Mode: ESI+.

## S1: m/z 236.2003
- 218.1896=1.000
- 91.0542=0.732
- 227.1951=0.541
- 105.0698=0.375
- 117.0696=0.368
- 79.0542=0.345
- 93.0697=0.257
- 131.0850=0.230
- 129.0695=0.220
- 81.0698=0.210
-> Ion formula C15H26NO+; adduct and structure open. Confidence 0.99. It comes off at 380 s.
Peak assignments: 218.1896 C15H24N+ (loss of H2O) | 129.0695 C10H9+ (loss of C5H17NO) | 117.0696 C9H9+ (loss of C6H17NO) | 105.0698 C8H9+ (loss of C7H17NO) | 93.0697 C7H9+ (loss of C8H17NO) | 91.0542 C7H7+ (loss of C8H19NO) | 81.0698 C6H9+ (loss of C9H17NO) | 79.0542 C6H7+ (loss of C9H19NO)

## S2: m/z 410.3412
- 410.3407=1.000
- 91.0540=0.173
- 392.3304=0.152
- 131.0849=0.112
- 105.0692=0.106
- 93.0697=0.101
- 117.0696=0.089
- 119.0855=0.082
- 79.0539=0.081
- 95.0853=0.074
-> Best ion formula, uncertain: C28H44NO+. Confidence 0.70. It comes off at 383 s.
Peak assignments: 410.3407 C28H44NO+ (precursor) | 392.3304 C28H42N+ (loss of H2O) | 119.0855 C9H11+ | 117.0696 C9H9+ | 105.0692 C8H9+ | 95.0853 C7H11+ | 93.0697 C7H9+ | 91.0540 C7H7+ | 79.0539 C6H7+

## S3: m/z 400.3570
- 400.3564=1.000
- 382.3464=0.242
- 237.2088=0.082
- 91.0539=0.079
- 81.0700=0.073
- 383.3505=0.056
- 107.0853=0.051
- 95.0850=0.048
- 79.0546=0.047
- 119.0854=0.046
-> Likely formula C27H45NO ([M+H]+, ion C27H46NO+). Likely class: Steroids and steroid derivatives. Confidence 0.81. It comes off at 401 s.
Peak assignments: 400.3564 C27H46NO+ (precursor) | 382.3464 C27H44N+ (loss of H2O) | 119.0854 C9H11+ | 107.0853 C8H11+ | 95.0850 C7H11+ | 91.0539 C7H7+ | 81.0700 C6H9+ | 79.0546 C6H7+

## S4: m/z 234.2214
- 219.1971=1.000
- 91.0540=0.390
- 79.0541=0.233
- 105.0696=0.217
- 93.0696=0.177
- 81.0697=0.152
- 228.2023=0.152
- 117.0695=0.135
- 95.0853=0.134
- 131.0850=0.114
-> Ion formula C16H28N+; adduct and structure open. Confidence 0.95. It comes off at 415 s.
Peak assignments: 117.0695 C9H9+ (loss of C7H19N) | 105.0696 C8H9+ (loss of C8H19N) | 95.0853 C7H11+ (loss of C9H17N) | 93.0696 C7H9+ (loss of C9H19N) | 91.0540 C7H7+ (loss of C9H21N) | 81.0697 C6H9+ (loss of C10H19N) | 79.0541 C6H7+ (loss of C10H21N)

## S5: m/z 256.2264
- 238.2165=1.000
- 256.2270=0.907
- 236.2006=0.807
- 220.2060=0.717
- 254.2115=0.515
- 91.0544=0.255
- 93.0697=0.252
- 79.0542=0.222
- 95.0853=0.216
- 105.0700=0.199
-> Likely formula C15H29NO2 ([M+H]+, ion C15H30NO2+). Confidence 0.93. It comes off at 351 s.
Peak assignments: 256.2270 C15H30NO2+ (precursor) | 238.2165 C15H28NO+ (loss of H2O) | 220.2060 C15H26N+ (loss of 2 H2O) | 105.0700 C8H9+ (loss of C7H21NO2) | 95.0853 C7H11+ (loss of C8H19NO2) | 93.0697 C7H9+ (loss of C8H21NO2) | 91.0544 C7H7+ (loss of C8H23NO2) | 79.0542 C6H7+ (loss of C9H23NO2)

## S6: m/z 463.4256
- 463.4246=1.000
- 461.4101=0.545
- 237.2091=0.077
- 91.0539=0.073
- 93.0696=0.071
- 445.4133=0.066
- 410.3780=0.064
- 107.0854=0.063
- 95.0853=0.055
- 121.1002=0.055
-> Formula only (level 4): C29H54N2O2, [M+H]+. It comes off at 427 s.
Peak assignments: 463.4246 C29H55N2O2+ (precursor) | 445.4133 C29H53N2O+ (loss of H2O) | 410.3780 C29H48N+ (loss of 2 H2O + NH3) | 107.0854 C8H11+ | 95.0853 C7H11+ | 93.0696 C7H9+ | 91.0539 C7H7+

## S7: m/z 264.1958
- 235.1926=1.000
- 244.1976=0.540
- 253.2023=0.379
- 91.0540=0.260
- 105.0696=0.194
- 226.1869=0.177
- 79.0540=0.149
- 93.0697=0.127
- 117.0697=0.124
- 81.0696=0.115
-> Ion formula C16H26NO2+; adduct and structure open. Confidence 0.99. It comes off at 349 s.
Peak assignments: 117.0697 C9H9+ (loss of C7H17NO2) | 105.0696 C8H9+ (loss of C8H17NO2) | 93.0697 C7H9+ (loss of C9H17NO2) | 91.0540 C7H7+ (loss of C9H19NO2) | 81.0696 C6H9+ (loss of C10H17NO2) | 79.0540 C6H7+ (loss of C10H19NO2)

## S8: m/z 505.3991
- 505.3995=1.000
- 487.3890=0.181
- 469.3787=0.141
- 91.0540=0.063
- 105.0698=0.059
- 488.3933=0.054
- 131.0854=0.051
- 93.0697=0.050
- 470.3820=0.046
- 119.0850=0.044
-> Best ion formula, uncertain: C30H53N2O4+. Confidence 0.79. It comes off at 375 s.
Peak assignments: 505.3995 C30H53N2O4+ (precursor) | 487.3890 C30H51N2O3+ (loss of H2O) | 469.3787 C30H49N2O2+ (loss of 2 H2O) | 119.0850 C9H11+ | 105.0698 C8H9+ | 93.0697 C7H9+ | 91.0540 C7H7+

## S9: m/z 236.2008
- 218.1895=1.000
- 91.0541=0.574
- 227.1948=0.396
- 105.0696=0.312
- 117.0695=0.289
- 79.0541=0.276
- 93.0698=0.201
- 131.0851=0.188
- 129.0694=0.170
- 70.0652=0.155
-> Ion formula C15H26NO+; adduct and structure open. Confidence 0.99. It comes off at 381 s.
Peak assignments: 218.1895 C15H24N+ (loss of H2O) | 129.0694 C10H9+ (loss of C5H17NO) | 117.0695 C9H9+ (loss of C6H17NO) | 105.0696 C8H9+ (loss of C7H17NO) | 93.0698 C7H9+ (loss of C8H17NO) | 91.0541 C7H7+ (loss of C8H19NO) | 79.0541 C6H7+ (loss of C9H19NO) | 70.0652 C4H8N+ (loss of C11H18O)

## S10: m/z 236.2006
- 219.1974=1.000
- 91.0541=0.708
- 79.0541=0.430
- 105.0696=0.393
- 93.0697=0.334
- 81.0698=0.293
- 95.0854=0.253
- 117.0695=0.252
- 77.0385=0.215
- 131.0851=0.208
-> Ion formula C15H26NO+; adduct and structure open. Confidence 0.99. It comes off at 417 s.
Peak assignments: 117.0695 C9H9+ (loss of C6H17NO) | 105.0696 C8H9+ (loss of C7H17NO) | 95.0854 C7H11+ (loss of C8H15NO) | 93.0697 C7H9+ (loss of C8H17NO) | 91.0541 C7H7+ (loss of C8H19NO) | 81.0698 C6H9+ (loss of C9H17NO) | 79.0541 C6H7+ (loss of C9H19NO) | 77.0385 C6H5+ (loss of C9H21NO)

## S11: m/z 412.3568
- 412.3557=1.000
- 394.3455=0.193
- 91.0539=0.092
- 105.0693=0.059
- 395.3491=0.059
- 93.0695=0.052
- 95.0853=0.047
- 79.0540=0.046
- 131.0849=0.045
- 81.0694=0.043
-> The ion is best explained as C28H46NO+. It comes off at 397 s.
Peak assignments: 412.3557 C28H46NO+ (precursor) | 394.3455 C28H44N+ (loss of H2O) | 105.0693 C8H9+ | 95.0853 C7H11+ | 93.0695 C7H9+ | 91.0539 C7H7+ | 81.0694 C6H9+ | 79.0540 C6H7+

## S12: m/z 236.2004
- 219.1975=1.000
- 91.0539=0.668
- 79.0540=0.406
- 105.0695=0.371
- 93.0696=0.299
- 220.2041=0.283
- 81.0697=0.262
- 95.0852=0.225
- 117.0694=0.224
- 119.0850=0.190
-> Ion formula C15H26NO+; adduct and structure open. Confidence 0.99. It comes off at 421 s.
Peak assignments: 119.0850 C9H11+ (loss of C6H15NO) | 117.0694 C9H9+ (loss of C6H17NO) | 105.0695 C8H9+ (loss of C7H17NO) | 95.0852 C7H11+ (loss of C8H15NO) | 93.0696 C7H9+ (loss of C8H17NO) | 91.0539 C7H7+ (loss of C8H19NO) | 81.0697 C6H9+ (loss of C9H17NO) | 79.0540 C6H7+ (loss of C9H19NO)

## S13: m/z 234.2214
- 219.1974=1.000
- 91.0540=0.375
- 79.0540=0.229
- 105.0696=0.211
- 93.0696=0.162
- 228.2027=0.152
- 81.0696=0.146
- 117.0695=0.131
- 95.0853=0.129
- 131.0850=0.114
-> Ion formula C16H28N+; adduct and structure open. Confidence 0.95. It comes off at 414 s.
Peak assignments: 117.0695 C9H9+ (loss of C7H19N) | 105.0696 C8H9+ (loss of C8H19N) | 95.0853 C7H11+ (loss of C9H17N) | 93.0696 C7H9+ (loss of C9H19N) | 91.0540 C7H7+ (loss of C9H21N) | 81.0696 C6H9+ (loss of C10H19N) | 79.0540 C6H7+ (loss of C10H21N)

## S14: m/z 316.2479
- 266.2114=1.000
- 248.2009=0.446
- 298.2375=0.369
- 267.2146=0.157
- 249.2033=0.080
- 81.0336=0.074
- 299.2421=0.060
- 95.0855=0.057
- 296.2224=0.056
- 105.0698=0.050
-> Ion formula C17H34NO4+; adduct and structure open. Confidence 1.00. It comes off at 329 s.
Peak assignments: 298.2375 C17H32NO3+ (loss of H2O) | 266.2114 C16H28NO2+ (loss of CH6O2) | 248.2009 C16H26NO+ (loss of CH8O3) | 105.0698 C8H9+ | 95.0855 C7H11+ | 81.0336 C5H5O+

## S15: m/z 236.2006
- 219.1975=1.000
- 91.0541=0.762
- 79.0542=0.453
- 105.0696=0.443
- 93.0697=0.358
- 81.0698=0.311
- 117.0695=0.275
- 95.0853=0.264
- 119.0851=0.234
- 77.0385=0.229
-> Ion formula C15H26NO+; adduct and structure open. Confidence 0.99. It comes off at 409 s.
Peak assignments: 119.0851 C9H11+ (loss of C6H15NO) | 117.0695 C9H9+ (loss of C6H17NO) | 105.0696 C8H9+ (loss of C7H17NO) | 95.0853 C7H11+ (loss of C8H15NO) | 93.0697 C7H9+ (loss of C8H17NO) | 91.0541 C7H7+ (loss of C8H19NO) | 81.0698 C6H9+ (loss of C9H17NO) | 79.0542 C6H7+ (loss of C9H19NO) | 77.0385 C6H5+ (loss of C9H21NO)

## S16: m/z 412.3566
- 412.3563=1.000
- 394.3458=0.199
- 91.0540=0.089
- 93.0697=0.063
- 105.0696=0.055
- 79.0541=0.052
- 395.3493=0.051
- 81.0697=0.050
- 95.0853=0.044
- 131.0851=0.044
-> Formula C28H45NO ([M+H]+), rings plus double bonds: 7. No structure assigned. It comes off at 394 s.
Peak assignments: 412.3563 C28H46NO+ (precursor) | 394.3458 C28H44N+ (loss of H2O) | 105.0696 C8H9+ | 95.0853 C7H11+ | 93.0697 C7H9+ | 91.0540 C7H7+ | 81.0697 C6H9+ | 79.0541 C6H7+

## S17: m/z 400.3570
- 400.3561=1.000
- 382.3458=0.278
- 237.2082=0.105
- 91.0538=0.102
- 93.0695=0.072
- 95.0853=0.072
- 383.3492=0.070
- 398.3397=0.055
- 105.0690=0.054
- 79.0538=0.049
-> Likely formula C27H45NO ([M+H]+, ion C27H46NO+). Likely class: Steroids and steroid derivatives. Confidence 0.82. It comes off at 404 s.
Peak assignments: 400.3561 C27H46NO+ (precursor) | 382.3458 C27H44N+ (loss of H2O) | 105.0690 C8H9+ | 95.0853 C7H11+ | 93.0695 C7H9+ | 91.0538 C7H7+ | 79.0538 C6H7+

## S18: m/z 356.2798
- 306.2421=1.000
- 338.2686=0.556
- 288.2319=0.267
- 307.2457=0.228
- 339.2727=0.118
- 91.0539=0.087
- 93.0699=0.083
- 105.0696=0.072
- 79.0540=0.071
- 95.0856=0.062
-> Likely formula C20H37NO4 ([M+H]+, ion C20H38NO4+). Confidence 0.98. It comes off at 381 s.
Peak assignments: 338.2686 C20H36NO3+ (loss of H2O) | 306.2421 C19H32NO2+ (loss of CH6O2) | 288.2319 C19H30NO+ (loss of CH8O3) | 105.0696 C8H9+ | 95.0856 C7H11+ | 93.0699 C7H9+ | 91.0539 C7H7+ | 79.0540 C6H7+

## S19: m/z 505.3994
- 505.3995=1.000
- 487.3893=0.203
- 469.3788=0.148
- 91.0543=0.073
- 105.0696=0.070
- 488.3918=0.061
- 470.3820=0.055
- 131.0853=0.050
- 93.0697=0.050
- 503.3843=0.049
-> Best ion formula, uncertain: C30H53N2O4+. Confidence 0.81. It comes off at 373 s.
Peak assignments: 505.3995 C30H53N2O4+ (precursor) | 487.3893 C30H51N2O3+ (loss of H2O) | 469.3788 C30H49N2O2+ (loss of 2 H2O) | 105.0696 C8H9+ | 93.0697 C7H9+ | 91.0543 C7H7+

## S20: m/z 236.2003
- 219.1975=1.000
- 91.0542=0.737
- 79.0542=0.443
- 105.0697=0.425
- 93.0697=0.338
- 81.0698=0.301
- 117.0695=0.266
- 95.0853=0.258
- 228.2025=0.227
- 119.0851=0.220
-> Ion formula C15H26NO+; adduct and structure open. Confidence 0.99. It comes off at 414 s.
Peak assignments: 119.0851 C9H11+ (loss of C6H15NO) | 117.0695 C9H9+ (loss of C6H17NO) | 105.0697 C8H9+ (loss of C7H17NO) | 95.0853 C7H11+ (loss of C8H15NO) | 93.0697 C7H9+ (loss of C8H17NO) | 91.0542 C7H7+ (loss of C8H19NO) | 81.0698 C6H9+ (loss of C9H17NO) | 79.0542 C6H7+ (loss of C9H19NO)

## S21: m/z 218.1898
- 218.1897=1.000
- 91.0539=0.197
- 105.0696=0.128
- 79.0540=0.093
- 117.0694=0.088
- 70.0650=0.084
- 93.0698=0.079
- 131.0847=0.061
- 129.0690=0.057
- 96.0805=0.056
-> Best ion formula, uncertain: C15H24N+. Confidence 0.79. It comes off at 381 s.
Peak assignments: 218.1897 C15H24N+ (precursor) | 117.0694 C9H9+ (loss of C6H15N) | 105.0696 C8H9+ (loss of C7H15N) | 96.0805 C6H10N+ (loss of C9H14) | 93.0698 C7H9+ (loss of C8H15N) | 91.0539 C7H7+ (loss of C8H17N) | 79.0540 C6H7+ (loss of C9H17N) | 70.0650 C4H8N+ (loss of C11H16)

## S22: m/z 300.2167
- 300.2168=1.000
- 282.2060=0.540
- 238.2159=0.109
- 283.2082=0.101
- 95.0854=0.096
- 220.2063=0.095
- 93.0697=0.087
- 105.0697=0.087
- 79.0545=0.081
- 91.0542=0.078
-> Ion formula C16H30NO4+; adduct and structure open. Confidence 1.00. It comes off at 341 s.
Peak assignments: 300.2168 C16H30NO4+ (precursor) | 282.2060 C16H28NO3+ (loss of H2O) | 238.2159 C15H28NO+ (loss of CH2O3) | 220.2063 C15H26N+ (loss of CH4O4) | 105.0697 C8H9+ (loss of C8H21NO4) | 95.0854 C7H11+ | 93.0697 C7H9+ | 91.0542 C7H7+ | 79.0545 C6H7+

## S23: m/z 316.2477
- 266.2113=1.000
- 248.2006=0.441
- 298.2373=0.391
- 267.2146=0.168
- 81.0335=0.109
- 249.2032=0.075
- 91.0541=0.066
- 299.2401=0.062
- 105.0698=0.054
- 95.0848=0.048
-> Ion formula C17H34NO4+; adduct and structure open. Confidence 1.00. It comes off at 330 s.
Peak assignments: 298.2373 C17H32NO3+ (loss of H2O) | 266.2113 C16H28NO2+ (loss of CH6O2) | 248.2006 C16H26NO+ (loss of CH8O3) | 105.0698 C8H9+ | 95.0848 C7H11+ | 91.0541 C7H7+ | 81.0335 C5H5O+

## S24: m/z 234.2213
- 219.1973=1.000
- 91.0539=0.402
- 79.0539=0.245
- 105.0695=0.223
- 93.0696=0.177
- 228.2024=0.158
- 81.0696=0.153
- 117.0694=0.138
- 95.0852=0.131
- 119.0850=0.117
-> Ion formula C16H28N+; adduct and structure open. Confidence 0.95. It comes off at 406 s.
Peak assignments: 119.0850 C9H11+ (loss of C7H17N) | 117.0694 C9H9+ (loss of C7H19N) | 105.0695 C8H9+ (loss of C8H19N) | 95.0852 C7H11+ (loss of C9H17N) | 93.0696 C7H9+ (loss of C9H19N) | 91.0539 C7H7+ (loss of C9H21N) | 81.0696 C6H9+ (loss of C10H19N) | 79.0539 C6H7+ (loss of C10H21N)

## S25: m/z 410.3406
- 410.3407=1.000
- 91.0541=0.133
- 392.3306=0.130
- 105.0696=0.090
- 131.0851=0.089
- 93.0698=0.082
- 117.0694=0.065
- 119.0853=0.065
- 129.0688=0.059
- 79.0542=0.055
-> Best ion formula, uncertain: C28H44NO+. Confidence 0.70. It comes off at 385 s.
Peak assignments: 410.3407 C28H44NO+ (precursor) | 392.3306 C28H42N+ (loss of H2O) | 129.0688 C10H9+ | 119.0853 C9H11+ | 117.0694 C9H9+ | 105.0696 C8H9+ | 93.0698 C7H9+ | 91.0541 C7H7+ | 79.0542 C6H7+

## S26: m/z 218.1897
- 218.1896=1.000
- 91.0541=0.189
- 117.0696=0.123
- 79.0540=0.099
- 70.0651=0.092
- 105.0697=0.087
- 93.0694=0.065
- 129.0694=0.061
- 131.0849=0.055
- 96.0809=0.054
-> Best ion formula, uncertain: C15H24N+. Confidence 0.79. It comes off at 382 s.
Peak assignments: 218.1896 C15H24N+ (precursor) | 117.0696 C9H9+ (loss of C6H15N) | 105.0697 C8H9+ (loss of C7H15N) | 96.0809 C6H10N+ (loss of C9H14) | 93.0694 C7H9+ (loss of C8H15N) | 91.0541 C7H7+ (loss of C8H17N) | 79.0540 C6H7+ (loss of C9H17N) | 70.0651 C4H8N+ (loss of C11H16)

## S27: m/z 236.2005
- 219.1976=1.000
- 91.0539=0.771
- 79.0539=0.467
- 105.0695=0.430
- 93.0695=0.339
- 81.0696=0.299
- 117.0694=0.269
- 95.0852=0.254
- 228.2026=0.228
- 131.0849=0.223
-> Ion formula C15H26NO+; adduct and structure open. Confidence 0.99. It comes off at 407 s.
Peak assignments: 117.0694 C9H9+ (loss of C6H17NO) | 105.0695 C8H9+ (loss of C7H17NO) | 95.0852 C7H11+ (loss of C8H15NO) | 93.0695 C7H9+ (loss of C8H17NO) | 91.0539 C7H7+ (loss of C8H19NO) | 81.0696 C6H9+ (loss of C9H17NO) | 79.0539 C6H7+ (loss of C9H19NO)

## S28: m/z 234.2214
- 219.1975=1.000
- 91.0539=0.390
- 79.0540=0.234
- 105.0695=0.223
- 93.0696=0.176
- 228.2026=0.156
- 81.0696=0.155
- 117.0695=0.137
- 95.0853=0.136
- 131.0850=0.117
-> Ion formula C16H28N+; adduct and structure open. Confidence 0.95. It comes off at 408 s.
Peak assignments: 117.0695 C9H9+ (loss of C7H19N) | 105.0695 C8H9+ (loss of C8H19N) | 95.0853 C7H11+ (loss of C9H17N) | 93.0696 C7H9+ (loss of C9H19N) | 91.0539 C7H7+ (loss of C9H21N) | 81.0696 C6H9+ (loss of C10H19N) | 79.0540 C6H7+ (loss of C10H21N)

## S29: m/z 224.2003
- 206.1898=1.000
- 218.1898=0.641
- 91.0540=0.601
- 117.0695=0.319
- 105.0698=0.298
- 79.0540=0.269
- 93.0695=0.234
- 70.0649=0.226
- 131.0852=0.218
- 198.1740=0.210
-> Ion formula C14H26NO+; adduct and structure open. Confidence 0.97. It comes off at 380 s.
Peak assignments: 206.1898 C14H24N+ (loss of H2O) | 117.0695 C9H9+ (loss of C5H17NO) | 105.0698 C8H9+ (loss of C6H17NO) | 93.0695 C7H9+ (loss of C7H17NO) | 91.0540 C7H7+ (loss of C7H19NO) | 79.0540 C6H7+ (loss of C8H19NO) | 70.0649 C4H8N+ (loss of C10H18O)

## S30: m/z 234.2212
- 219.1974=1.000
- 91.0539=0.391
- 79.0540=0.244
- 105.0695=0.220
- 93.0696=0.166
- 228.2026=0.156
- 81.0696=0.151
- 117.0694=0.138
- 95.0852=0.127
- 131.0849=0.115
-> Ion formula C16H28N+; adduct and structure open. Confidence 0.95. It comes off at 409 s.
Peak assignments: 117.0694 C9H9+ (loss of C7H19N) | 105.0695 C8H9+ (loss of C8H19N) | 95.0852 C7H11+ (loss of C9H17N) | 93.0696 C7H9+ (loss of C9H19N) | 91.0539 C7H7+ (loss of C9H21N) | 81.0696 C6H9+ (loss of C10H19N) | 79.0540 C6H7+ (loss of C10H21N)

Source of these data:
Sample origin: Leucetta (sponge)
Preparation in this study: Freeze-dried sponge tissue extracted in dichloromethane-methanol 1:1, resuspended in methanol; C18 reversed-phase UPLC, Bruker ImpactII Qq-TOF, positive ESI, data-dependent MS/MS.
Setting: Solomon Islands
Method: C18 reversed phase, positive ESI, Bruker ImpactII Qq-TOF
Material: frozen sponge tissue
Extract: dichloromethane-methanol (1:1)
Dataset: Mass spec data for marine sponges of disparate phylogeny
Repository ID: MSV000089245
